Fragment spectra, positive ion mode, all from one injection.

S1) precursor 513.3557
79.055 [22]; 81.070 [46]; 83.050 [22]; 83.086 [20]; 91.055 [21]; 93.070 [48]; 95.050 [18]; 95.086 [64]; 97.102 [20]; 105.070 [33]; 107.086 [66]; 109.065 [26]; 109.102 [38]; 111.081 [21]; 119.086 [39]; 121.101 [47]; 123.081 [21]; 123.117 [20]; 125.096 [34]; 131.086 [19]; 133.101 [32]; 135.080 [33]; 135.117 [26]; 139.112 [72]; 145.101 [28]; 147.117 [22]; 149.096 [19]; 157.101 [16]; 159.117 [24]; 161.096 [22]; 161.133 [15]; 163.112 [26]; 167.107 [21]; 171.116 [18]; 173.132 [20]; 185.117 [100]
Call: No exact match. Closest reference: Enoxolone, CC1(C(=O)O)CCC2(C)CCC3(C)C(=C2C1)CC(=O)C1C2(C)CCC(O)C(C)(C)C2CCC13C ([M+H]+ 471.3469), shifted by +42.0106 (+C2H2O). So [M+H]+ of C32H48O5. The scaffold is a hypothesis. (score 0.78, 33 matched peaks). Observed at 687 s.
Annotated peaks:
79.055: C6H7+
81.070: C6H9+
83.050: C5H7O+
83.086: C6H11+
91.055: C7H7+
93.070: C7H9+
95.050: C6H7O+
95.086: C7H11+
105.070: C8H9+
107.086: C8H11+
109.065: C7H9O+
109.102: C8H13+
111.081: C7H11O+
119.086: C9H11+
121.101: C9H13+
123.081: C8H11O+
123.117: C9H15+
125.096: C8H13O+
131.086: C10H11+
133.101: C10H13+
135.080: C9H11O+
135.117: C10H15+
145.101: C11H13+
147.117: C11H15+
149.096: C10H13O+
157.101: C12H13+
159.117: C12H15+
161.096: C11H13O+
161.133: C12H17+
163.112: C11H15O+
171.116: C13H15+
173.132: C13H17+

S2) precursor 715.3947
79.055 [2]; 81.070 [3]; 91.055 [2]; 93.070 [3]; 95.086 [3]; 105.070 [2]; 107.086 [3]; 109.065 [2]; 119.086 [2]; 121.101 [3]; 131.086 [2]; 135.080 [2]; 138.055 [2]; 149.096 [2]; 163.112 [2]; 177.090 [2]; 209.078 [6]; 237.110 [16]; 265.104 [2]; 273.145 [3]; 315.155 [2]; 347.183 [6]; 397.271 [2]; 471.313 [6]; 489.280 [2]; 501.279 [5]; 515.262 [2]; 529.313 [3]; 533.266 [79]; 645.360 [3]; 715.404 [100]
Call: Unknown. Observed at 684 s.

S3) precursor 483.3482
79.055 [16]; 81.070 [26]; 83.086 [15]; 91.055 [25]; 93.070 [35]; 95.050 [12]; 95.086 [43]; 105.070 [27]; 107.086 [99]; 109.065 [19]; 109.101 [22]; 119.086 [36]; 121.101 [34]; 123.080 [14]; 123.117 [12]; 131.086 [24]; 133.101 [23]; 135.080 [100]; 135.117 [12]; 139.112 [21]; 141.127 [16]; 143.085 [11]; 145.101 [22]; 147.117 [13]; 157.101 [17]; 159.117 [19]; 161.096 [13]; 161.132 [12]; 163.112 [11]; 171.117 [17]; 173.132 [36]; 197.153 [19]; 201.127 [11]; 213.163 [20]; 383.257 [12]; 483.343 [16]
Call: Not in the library, but it fragments like Enoxolone (CC1(C(=O)O)CCC2(C)CCC3(C)C(=C2C1)CC(=O)C1C2(C)CCC(O)C(C)(C)C2CCC13C) offset by +12.0000 = +C. Likely C31H46O4, observed as [M+H]+. The scaffold is a hypothesis. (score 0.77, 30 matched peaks). Observed at 695 s.
Annotated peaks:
79.055: C6H7+
81.070: C6H9+
83.086: C6H11+
91.055: C7H7+
93.070: C7H9+
95.050: C6H7O+
95.086: C7H11+
105.070: C8H9+
107.086: C8H11+
109.065: C7H9O+
109.101: C8H13+
119.086: C9H11+
121.101: C9H13+
123.080: C8H11O+
123.117: C9H15+
131.086: C10H11+
133.101: C10H13+
135.080: C9H11O+
135.117: C10H15+
143.085: C11H11+
145.101: C11H13+
147.117: C11H15+
157.101: C12H13+
159.117: C12H15+
161.096: C11H13O+
161.132: C12H17+
171.117: C13H15+
173.132: C13H17+
483.343: precursor

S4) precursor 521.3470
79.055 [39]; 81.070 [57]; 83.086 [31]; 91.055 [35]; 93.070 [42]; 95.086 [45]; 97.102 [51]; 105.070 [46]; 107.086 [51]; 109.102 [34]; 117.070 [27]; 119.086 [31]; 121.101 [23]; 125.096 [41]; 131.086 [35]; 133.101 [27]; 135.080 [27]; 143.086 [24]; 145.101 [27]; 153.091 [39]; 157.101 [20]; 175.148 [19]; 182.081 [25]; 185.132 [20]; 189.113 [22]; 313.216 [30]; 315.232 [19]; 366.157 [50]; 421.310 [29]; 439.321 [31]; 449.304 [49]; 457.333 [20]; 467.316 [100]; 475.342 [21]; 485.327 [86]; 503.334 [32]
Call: The ion is C30H49O7+. Observed at 685 s.
Annotated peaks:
79.055: C6H7+
81.070: C6H9+
83.086: C6H11+
91.055: C7H7+
93.070: C7H9+
95.086: C7H11+
97.102: C7H13+
105.070: C8H9+
107.086: C8H11+
109.102: C8H13+
117.070: C9H9+
119.086: C9H11+
121.101: C9H13+
125.096: C8H13O+
131.086: C10H11+
133.101: C10H13+
135.080: C9H11O+
143.086: C11H11+
145.101: C11H13+
153.091: C9H13O2+
157.101: C12H13+
175.148: C13H19+
185.132: C14H17+
189.113: C9H17O4+
315.232: C21H31O2+
421.310: C29H41O2+
439.321: C29H43O3+ loss of CH6O4
457.333: C29H45O4+ loss of CH2O2 + H2O
467.316: C30H43O4+ loss of 3 H2O
475.342: C29H47O5+ loss of CH2O2
485.327: C30H45O5+ loss of 2 H2O

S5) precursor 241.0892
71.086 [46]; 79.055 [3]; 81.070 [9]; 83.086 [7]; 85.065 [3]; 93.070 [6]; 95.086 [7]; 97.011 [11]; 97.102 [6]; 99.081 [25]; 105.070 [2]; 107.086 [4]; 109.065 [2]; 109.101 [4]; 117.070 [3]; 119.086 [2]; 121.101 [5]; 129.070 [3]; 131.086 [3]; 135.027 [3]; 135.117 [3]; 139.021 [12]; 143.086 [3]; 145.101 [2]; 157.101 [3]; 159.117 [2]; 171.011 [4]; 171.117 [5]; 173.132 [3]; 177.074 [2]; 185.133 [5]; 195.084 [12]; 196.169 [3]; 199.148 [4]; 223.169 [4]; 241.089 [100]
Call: Likely formula C12H16O3S ([M+H]+, ion C12H17O3S+). Likely class: Organooxygen compounds. Observed at 683 s.
Ranked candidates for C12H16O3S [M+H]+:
CCCCCC(=O)c1ccc(CC(=O)O)s1 (in silico) (18%)
something else (82%)
Annotated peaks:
71.086: C5H11+
79.055: C6H7+
81.070: C6H9+
83.086: C6H11+
85.065: C5H9O+
93.070: C7H9+
95.086: C7H11+
97.011: C5H5S+
97.102: C7H13+
99.081: C6H11O+
105.070: C8H9+
107.086: C8H11+
109.101: C8H13+
117.070: C9H9+
119.086: C9H11+
121.101: C9H13+
129.070: C10H9+
131.086: C10H11+
135.027: C8H7S+
135.117: C10H15+
139.021: C7H7OS+
143.086: C11H11+ loss of CH6O3S
145.101: C11H13+ loss of CH4O3S
157.101: C12H13+ loss of H4O3S
159.117: C12H15+ loss of H2O3S
171.011: C7H7O3S+ loss of C5H10
195.084: C11H15OS+ loss of CH2O2
241.089: precursor

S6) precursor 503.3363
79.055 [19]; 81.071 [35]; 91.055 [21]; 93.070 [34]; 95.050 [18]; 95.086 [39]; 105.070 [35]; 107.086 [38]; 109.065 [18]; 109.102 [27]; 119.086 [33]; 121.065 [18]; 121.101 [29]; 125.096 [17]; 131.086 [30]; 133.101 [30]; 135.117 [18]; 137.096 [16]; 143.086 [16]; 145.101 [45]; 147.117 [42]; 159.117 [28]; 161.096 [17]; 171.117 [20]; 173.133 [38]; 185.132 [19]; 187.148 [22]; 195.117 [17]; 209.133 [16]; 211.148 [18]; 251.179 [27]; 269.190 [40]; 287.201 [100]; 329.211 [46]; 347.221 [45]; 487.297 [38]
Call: The ion is C30H47O6+. Observed at 692 s.
Annotated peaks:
79.055: C6H7+
81.071: C6H9+
91.055: C7H7+
93.070: C7H9+
95.050: C6H7O+
95.086: C7H11+
105.070: C8H9+
107.086: C8H11+
109.065: C7H9O+
109.102: C8H13+
119.086: C9H11+
121.065: C8H9O+
121.101: C9H13+
125.096: C8H13O+
131.086: C10H11+
133.101: C10H13+
135.117: C10H15+
137.096: C9H13O+
143.086: C11H11+
145.101: C11H13+
147.117: C11H15+
159.117: C12H15+
161.096: C11H13O+
171.117: C13H15+
173.133: C13H17+
185.132: C14H17+
187.148: C14H19+
195.117: C15H15+
209.133: C16H17+
211.148: C16H19+
251.179: C19H23+
269.190: C19H25O+
287.201: C19H27O2+
329.211: C21H29O3+
347.221: C21H31O4+

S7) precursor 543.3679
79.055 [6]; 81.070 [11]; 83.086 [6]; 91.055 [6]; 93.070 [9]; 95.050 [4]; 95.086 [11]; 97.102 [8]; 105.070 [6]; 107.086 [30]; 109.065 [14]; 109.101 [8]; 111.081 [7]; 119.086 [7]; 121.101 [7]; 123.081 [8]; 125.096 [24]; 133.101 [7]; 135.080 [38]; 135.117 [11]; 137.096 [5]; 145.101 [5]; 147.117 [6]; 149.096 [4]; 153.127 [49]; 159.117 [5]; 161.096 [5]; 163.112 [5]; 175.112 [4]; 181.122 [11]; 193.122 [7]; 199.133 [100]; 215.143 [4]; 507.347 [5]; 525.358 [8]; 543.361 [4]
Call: The ion is C33H51O6+. Observed at 699 s.
Annotated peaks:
79.055: C6H7+
81.070: C6H9+
83.086: C6H11+
91.055: C7H7+
93.070: C7H9+
95.086: C7H11+
97.102: C7H13+
105.070: C8H9+
107.086: C8H11+
109.065: C7H9O+
109.101: C8H13+
111.081: C7H11O+
119.086: C9H11+
121.101: C9H13+
123.081: C8H11O+
125.096: C8H13O+
133.101: C10H13+
135.080: C9H11O+
135.117: C10H15+
137.096: C9H13O+
145.101: C11H13+
147.117: C11H15+
149.096: C10H13O+
153.127: C10H17O+
159.117: C12H15+
161.096: C11H13O+
163.112: C11H15O+
175.112: C12H15O+
181.122: C11H17O2+
193.122: C12H17O2+
199.133: C11H19O3+
215.143: C15H19O+
507.347: C33H47O4+ loss of 2 H2O
525.358: C33H49O5+ loss of H2O

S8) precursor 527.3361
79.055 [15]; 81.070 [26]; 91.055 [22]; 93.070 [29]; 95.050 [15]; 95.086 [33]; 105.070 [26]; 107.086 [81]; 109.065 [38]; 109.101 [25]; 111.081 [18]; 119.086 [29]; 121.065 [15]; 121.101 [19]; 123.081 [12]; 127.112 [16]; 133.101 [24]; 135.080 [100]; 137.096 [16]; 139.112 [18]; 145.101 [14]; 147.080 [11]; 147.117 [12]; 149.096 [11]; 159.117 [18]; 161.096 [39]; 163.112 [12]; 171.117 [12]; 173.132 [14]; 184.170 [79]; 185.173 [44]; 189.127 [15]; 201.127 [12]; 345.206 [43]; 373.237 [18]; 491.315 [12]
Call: The ion is C32H47O6+. Observed at 666 s.
Annotated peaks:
79.055: C6H7+
81.070: C6H9+
91.055: C7H7+
93.070: C7H9+
95.050: C6H7O+
95.086: C7H11+
105.070: C8H9+
107.086: C8H11+
109.065: C7H9O+
109.101: C8H13+
111.081: C7H11O+
119.086: C9H11+
121.065: C8H9O+
121.101: C9H13+
123.081: C8H11O+
127.112: C8H15O+
133.101: C10H13+
135.080: C9H11O+
137.096: C9H13O+
139.112: C9H15O+
145.101: C11H13+
147.080: C10H11O+
147.117: C11H15+
149.096: C10H13O+
159.117: C12H15+
161.096: C11H13O+
163.112: C11H15O+
171.117: C13H15+
173.132: C13H17+
189.127: C13H17O+
201.127: C14H17O+
345.206: C21H29O4+
373.237: C23H33O4+
491.315: C32H43O4+ loss of 2 H2O

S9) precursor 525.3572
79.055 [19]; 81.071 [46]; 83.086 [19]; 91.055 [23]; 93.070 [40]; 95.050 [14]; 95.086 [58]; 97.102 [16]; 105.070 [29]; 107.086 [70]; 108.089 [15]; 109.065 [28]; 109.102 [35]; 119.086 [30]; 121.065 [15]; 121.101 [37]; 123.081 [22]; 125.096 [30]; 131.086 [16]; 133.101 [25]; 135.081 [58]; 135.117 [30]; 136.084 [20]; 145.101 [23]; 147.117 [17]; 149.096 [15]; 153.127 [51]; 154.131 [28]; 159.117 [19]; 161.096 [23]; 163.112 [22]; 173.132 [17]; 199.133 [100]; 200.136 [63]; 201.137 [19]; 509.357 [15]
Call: The ion is C33H49O5+. Observed at 701 s.
Annotated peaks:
79.055: C6H7+
81.071: C6H9+
83.086: C6H11+
91.055: C7H7+
93.070: C7H9+
95.050: C6H7O+
95.086: C7H11+
97.102: C7H13+
105.070: C8H9+
107.086: C8H11+
109.065: C7H9O+
109.102: C8H13+
119.086: C9H11+
121.065: C8H9O+
121.101: C9H13+
123.081: C8H11O+
125.096: C8H13O+
131.086: C10H11+
133.101: C10H13+
135.081: C9H11O+
135.117: C10H15+
145.101: C11H13+
147.117: C11H15+
149.096: C10H13O+
153.127: C10H17O+
159.117: C12H15+
161.096: C11H13O+
163.112: C11H15O+
173.132: C13H17+
199.133: C11H19O3+

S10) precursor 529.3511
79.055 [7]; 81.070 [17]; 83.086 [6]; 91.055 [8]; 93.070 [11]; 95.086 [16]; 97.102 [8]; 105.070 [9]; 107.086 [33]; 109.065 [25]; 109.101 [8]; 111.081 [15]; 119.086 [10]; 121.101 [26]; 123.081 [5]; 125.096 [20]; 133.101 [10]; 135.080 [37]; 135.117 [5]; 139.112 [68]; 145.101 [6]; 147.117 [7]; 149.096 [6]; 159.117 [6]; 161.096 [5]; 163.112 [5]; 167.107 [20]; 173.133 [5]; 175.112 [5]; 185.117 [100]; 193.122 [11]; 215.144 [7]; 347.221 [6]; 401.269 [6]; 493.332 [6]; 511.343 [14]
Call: The ion is C32H49O6+. Observed at 690 s.
Annotated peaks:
79.055: C6H7+
81.070: C6H9+
83.086: C6H11+
91.055: C7H7+
93.070: C7H9+
95.086: C7H11+
97.102: C7H13+
105.070: C8H9+
107.086: C8H11+
109.065: C7H9O+
109.101: C8H13+
111.081: C7H11O+
119.086: C9H11+
121.101: C9H13+
123.081: C8H11O+
125.096: C8H13O+
133.101: C10H13+
135.080: C9H11O+
135.117: C10H15+
139.112: C9H15O+
145.101: C11H13+
147.117: C11H15+
149.096: C10H13O+
159.117: C12H15+
161.096: C11H13O+
163.112: C11H15O+
167.107: C10H15O2+
173.133: C13H17+
175.112: C12H15O+
185.117: C10H17O3+
193.122: C12H17O2+
215.144: C15H19O+
401.269: C25H37O4+
493.332: C32H45O4+ loss of 2 H2O
511.343: C32H47O5+ loss of H2O

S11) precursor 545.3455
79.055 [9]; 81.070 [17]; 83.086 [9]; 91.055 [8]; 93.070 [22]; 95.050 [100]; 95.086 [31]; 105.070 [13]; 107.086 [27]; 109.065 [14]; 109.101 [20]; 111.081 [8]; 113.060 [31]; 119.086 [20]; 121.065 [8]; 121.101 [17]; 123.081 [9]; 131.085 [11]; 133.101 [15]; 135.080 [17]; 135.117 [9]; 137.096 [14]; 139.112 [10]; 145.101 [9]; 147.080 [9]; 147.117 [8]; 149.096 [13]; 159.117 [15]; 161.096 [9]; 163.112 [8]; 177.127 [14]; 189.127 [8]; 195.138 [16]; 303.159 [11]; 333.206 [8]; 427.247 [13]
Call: The ion is C32H49O7+. Observed at 665 s.
Annotated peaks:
79.055: C6H7+
81.070: C6H9+
83.086: C6H11+
91.055: C7H7+
93.070: C7H9+
95.050: C6H7O+
95.086: C7H11+
105.070: C8H9+
107.086: C8H11+
109.065: C7H9O+
109.101: C8H13+
111.081: C7H11O+
113.060: C6H9O2+
119.086: C9H11+
121.065: C8H9O+
121.101: C9H13+
123.081: C8H11O+
131.085: C10H11+
133.101: C10H13+
135.080: C9H11O+
135.117: C10H15+
137.096: C9H13O+
139.112: C9H15O+
145.101: C11H13+
147.080: C10H11O+
147.117: C11H15+
149.096: C10H13O+
159.117: C12H15+
161.096: C11H13O+
163.112: C11H15O+
177.127: C12H17O+
189.127: C13H17O+
195.138: C12H19O2+
303.159: C18H23O4+

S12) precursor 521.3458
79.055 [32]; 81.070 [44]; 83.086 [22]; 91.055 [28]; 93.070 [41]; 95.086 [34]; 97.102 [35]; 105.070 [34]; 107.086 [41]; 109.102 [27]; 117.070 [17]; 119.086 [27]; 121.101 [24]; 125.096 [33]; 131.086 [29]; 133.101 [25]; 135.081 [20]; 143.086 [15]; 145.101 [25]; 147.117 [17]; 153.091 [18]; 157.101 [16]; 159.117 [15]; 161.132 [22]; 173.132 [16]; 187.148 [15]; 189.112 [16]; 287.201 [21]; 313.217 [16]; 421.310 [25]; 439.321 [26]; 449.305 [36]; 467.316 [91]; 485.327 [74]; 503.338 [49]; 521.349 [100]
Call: The ion is C30H49O7+. Observed at 707 s.
Annotated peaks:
79.055: C6H7+
81.070: C6H9+
83.086: C6H11+
91.055: C7H7+
93.070: C7H9+
95.086: C7H11+
97.102: C7H13+
105.070: C8H9+
107.086: C8H11+
109.102: C8H13+
117.070: C9H9+
119.086: C9H11+
121.101: C9H13+
125.096: C8H13O+
131.086: C10H11+
133.101: C10H13+
135.081: C9H11O+
143.086: C11H11+
145.101: C11H13+
147.117: C11H15+
153.091: C9H13O2+
157.101: C12H13+
159.117: C12H15+
161.132: C12H17+
173.132: C13H17+
187.148: C14H19+
189.112: C9H17O4+
287.201: C19H27O2+
313.217: C21H29O2+
421.310: C29H41O2+
439.321: C29H43O3+ loss of CH6O4
449.305: C30H41O3+ loss of H8O4
467.316: C30H43O4+ loss of 3 H2O
485.327: C30H45O5+ loss of 2 H2O
503.338: C30H47O6+ loss of H2O
521.349: precursor

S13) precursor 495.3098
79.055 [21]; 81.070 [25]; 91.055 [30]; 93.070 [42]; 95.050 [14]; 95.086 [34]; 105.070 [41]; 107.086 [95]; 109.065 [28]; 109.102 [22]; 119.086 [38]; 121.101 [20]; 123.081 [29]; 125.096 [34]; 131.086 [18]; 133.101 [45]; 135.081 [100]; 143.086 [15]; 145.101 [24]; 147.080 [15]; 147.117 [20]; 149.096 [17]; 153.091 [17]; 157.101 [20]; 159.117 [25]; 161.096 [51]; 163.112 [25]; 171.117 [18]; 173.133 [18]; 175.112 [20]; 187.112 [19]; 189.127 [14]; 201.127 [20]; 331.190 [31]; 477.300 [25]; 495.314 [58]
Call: Best ion formula, uncertain: C31H43O5+. Observed at 664 s.
Annotated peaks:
79.055: C6H7+
81.070: C6H9+
91.055: C7H7+
93.070: C7H9+
95.050: C6H7O+
95.086: C7H11+
105.070: C8H9+
107.086: C8H11+
109.065: C7H9O+
109.102: C8H13+
119.086: C9H11+
121.101: C9H13+
123.081: C8H11O+
125.096: C8H13O+
131.086: C10H11+
133.101: C10H13+
135.081: C9H11O+
143.086: C11H11+
145.101: C11H13+
147.080: C10H11O+
147.117: C11H15+
149.096: C10H13O+
153.091: C9H13O2+
157.101: C12H13+
159.117: C12H15+
161.096: C11H13O+
163.112: C11H15O+
171.117: C13H15+
173.133: C13H17+
175.112: C12H15O+
187.112: C13H15O+
189.127: C13H17O+
201.127: C14H17O+
331.190: C20H27O4+
477.300: C31H41O4+ loss of H2O
495.314: precursor

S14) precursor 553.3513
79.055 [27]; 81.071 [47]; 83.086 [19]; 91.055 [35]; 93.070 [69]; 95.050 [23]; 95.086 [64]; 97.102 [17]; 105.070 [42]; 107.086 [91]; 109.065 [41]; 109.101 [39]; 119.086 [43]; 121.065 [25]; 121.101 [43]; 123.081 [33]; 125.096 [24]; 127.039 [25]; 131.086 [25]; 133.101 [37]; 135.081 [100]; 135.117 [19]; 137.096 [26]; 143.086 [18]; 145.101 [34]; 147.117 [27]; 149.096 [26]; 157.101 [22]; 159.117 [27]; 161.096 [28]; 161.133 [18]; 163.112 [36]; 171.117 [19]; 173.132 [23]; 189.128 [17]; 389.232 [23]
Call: The ion is C34H49O6+. Observed at 698 s.
Annotated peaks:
79.055: C6H7+
81.071: C6H9+
83.086: C6H11+
91.055: C7H7+
93.070: C7H9+
95.050: C6H7O+
95.086: C7H11+
97.102: C7H13+
105.070: C8H9+
107.086: C8H11+
109.065: C7H9O+
109.101: C8H13+
119.086: C9H11+
121.065: C8H9O+
121.101: C9H13+
123.081: C8H11O+
125.096: C8H13O+
127.039: C6H7O3+
131.086: C10H11+
133.101: C10H13+
135.081: C9H11O+
135.117: C10H15+
137.096: C9H13O+
143.086: C11H11+
145.101: C11H13+
147.117: C11H15+
149.096: C10H13O+
157.101: C12H13+
159.117: C12H15+
161.096: C11H13O+
161.133: C12H17+
163.112: C11H15O+
171.117: C13H15+
173.132: C13H17+
189.128: C13H17O+
389.232: C23H33O5+

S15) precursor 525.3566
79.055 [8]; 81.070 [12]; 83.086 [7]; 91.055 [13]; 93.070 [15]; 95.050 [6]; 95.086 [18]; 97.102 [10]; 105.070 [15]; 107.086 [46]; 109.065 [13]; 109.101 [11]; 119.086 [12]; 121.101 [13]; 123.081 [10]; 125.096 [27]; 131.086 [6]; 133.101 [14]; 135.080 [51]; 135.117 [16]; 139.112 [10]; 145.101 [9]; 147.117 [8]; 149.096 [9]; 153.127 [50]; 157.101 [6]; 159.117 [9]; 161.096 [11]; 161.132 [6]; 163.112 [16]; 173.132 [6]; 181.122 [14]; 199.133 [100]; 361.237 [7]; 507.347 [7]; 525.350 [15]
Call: The ion is C33H49O5+. Observed at 673 s.
Annotated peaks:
79.055: C6H7+
81.070: C6H9+
83.086: C6H11+
91.055: C7H7+
93.070: C7H9+
95.050: C6H7O+
95.086: C7H11+
97.102: C7H13+
105.070: C8H9+
107.086: C8H11+
109.065: C7H9O+
109.101: C8H13+
119.086: C9H11+
121.101: C9H13+
123.081: C8H11O+
125.096: C8H13O+
131.086: C10H11+
133.101: C10H13+
135.080: C9H11O+
135.117: C10H15+
139.112: C9H15O+
145.101: C11H13+
147.117: C11H15+
149.096: C10H13O+
153.127: C10H17O+
157.101: C12H13+
159.117: C12H15+
161.096: C11H13O+
161.132: C12H17+
163.112: C11H15O+
173.132: C13H17+
181.122: C11H17O2+
199.133: C11H19O3+
361.237: C22H33O4+
507.347: C33H47O4+ loss of H2O

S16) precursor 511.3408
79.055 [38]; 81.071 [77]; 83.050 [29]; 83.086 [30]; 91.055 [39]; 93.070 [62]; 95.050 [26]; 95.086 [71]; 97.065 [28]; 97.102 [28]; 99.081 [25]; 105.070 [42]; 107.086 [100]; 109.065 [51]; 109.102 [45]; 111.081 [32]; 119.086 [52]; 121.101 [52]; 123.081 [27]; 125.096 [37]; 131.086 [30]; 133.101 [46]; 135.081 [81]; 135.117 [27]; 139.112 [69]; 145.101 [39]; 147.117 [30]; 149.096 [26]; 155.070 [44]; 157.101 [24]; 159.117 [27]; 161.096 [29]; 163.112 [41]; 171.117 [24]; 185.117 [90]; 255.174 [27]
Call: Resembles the [M+H-2H2O]+ spectrum of Cucurbitacin IIb (CC(C)(O)CCC(=O)C(C)(O)C1C(O)CC2(C)C3CC=C4C(CC(O)C(O)C4(C)C)C3(C)C(=O)CC12C, m/z 485.3262); the precursor differs by +C2H2. Ion formula C32H47O5+. The formula is firmer than the structure. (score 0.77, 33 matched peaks). Observed at 696 s.
Annotated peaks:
79.055: C6H7+
81.071: C6H9+
83.050: C5H7O+
91.055: C7H7+
93.070: C7H9+
95.050: C6H7O+
95.086: C7H11+
97.065: C6H9O+
105.070: C8H9+
107.086: C8H11+
109.065: C7H9O+
109.102: C8H13+
111.081: C7H11O+
119.086: C9H11+
121.101: C9H13+
123.081: C8H11O+
131.086: C10H11+
133.101: C10H13+
135.081: C9H11O+
135.117: C10H15+
139.112: C9H15O+
145.101: C11H13+
147.117: C11H15+
149.096: C10H13O+
157.101: C12H13+
159.117: C12H15+
161.096: C11H13O+
163.112: C11H15O+
171.117: C13H15+

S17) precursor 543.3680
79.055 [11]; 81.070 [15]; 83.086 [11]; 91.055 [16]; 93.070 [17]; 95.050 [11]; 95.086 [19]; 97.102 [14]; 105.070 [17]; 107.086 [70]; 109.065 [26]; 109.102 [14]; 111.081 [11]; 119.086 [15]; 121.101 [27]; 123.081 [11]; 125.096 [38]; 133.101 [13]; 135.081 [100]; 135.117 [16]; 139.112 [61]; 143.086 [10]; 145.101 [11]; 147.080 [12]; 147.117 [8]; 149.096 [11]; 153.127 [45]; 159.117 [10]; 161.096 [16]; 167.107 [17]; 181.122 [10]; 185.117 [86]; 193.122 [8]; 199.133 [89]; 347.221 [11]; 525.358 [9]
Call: The ion is C33H51O6+. Observed at 675 s.
Annotated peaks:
79.055: C6H7+
81.070: C6H9+
83.086: C6H11+
91.055: C7H7+
93.070: C7H9+
95.050: C6H7O+
95.086: C7H11+
97.102: C7H13+
105.070: C8H9+
107.086: C8H11+
109.065: C7H9O+
109.102: C8H13+
111.081: C7H11O+
119.086: C9H11+
121.101: C9H13+
123.081: C8H11O+
125.096: C8H13O+
133.101: C10H13+
135.081: C9H11O+
135.117: C10H15+
139.112: C9H15O+
143.086: C11H11+
145.101: C11H13+
147.080: C10H11O+
147.117: C11H15+
149.096: C10H13O+
153.127: C10H17O+
159.117: C12H15+
161.096: C11H13O+
167.107: C10H15O2+
181.122: C11H17O2+
185.117: C10H17O3+
193.122: C12H17O2+
199.133: C11H19O3+
347.221: C21H31O4+
525.358: C33H49O5+ loss of H2O

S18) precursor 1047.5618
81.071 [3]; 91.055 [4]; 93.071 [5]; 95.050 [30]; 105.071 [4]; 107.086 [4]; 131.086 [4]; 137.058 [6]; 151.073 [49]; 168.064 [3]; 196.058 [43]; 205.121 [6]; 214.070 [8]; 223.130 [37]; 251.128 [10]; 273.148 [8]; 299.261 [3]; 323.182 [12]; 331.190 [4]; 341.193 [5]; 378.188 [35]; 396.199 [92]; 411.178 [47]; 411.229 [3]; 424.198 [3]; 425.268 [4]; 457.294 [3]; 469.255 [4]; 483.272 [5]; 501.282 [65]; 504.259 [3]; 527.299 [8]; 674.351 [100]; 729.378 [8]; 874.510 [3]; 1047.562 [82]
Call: No annotation. Observed at 700 s.

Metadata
Organism: Streptomyces scabies
Acquired on: Q Exactive
Sample: extract: methanol; medium: OBA; genotype: wild type
Dataset: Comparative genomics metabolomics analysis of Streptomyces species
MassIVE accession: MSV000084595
